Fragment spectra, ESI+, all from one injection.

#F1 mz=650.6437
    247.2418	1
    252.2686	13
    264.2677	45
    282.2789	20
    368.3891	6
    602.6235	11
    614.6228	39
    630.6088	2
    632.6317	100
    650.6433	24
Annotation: Level 3: Cer 18:1;O2/24:0 | C42H83NO3 | [M+H]+. Elutes at 8.9 min.
Peak assignments: 252.2686 C17H34N+; 264.2677 C18H34N+; 282.2789 C18H36NO+; 368.3891 C24H50NO+; 602.6235 C41H80NO+ (loss of CH4O2); 614.6228 C42H80NO+ (loss of 2 H2O); 632.6317 C42H82NO2+ (loss of H2O); 650.6433 precursor

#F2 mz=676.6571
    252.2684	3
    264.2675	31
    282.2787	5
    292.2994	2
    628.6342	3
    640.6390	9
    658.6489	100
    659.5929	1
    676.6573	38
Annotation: Cer 18:1;O2/26:1, C44H85NO3, [M+H]+; ceramide by its class-specific fragments. Elutes at 8.9 min.
Peak assignments: 264.2675 C18H34N+; 282.2787 C18H36NO+; 640.6390 C44H82NO+ (loss of 2 H2O); 658.6489 C44H84NO2+ (loss of H2O); 676.6573 precursor

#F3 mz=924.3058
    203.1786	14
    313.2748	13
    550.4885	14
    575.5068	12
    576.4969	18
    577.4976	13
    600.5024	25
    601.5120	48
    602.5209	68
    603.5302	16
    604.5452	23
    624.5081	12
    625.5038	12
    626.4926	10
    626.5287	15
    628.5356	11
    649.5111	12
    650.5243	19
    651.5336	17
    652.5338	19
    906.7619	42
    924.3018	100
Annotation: Unassigned. Elutes at 10.2 min.

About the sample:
Organism: Homo sapiens
Material: cultured cells
Genotype: scrambled shRNA control
Strain: GSC 8-11
Project: Metabolomics Workbench ST000819 - GNPS - Looking for changes in lipid levels with knock out of ACADM (shACADM) (part II)
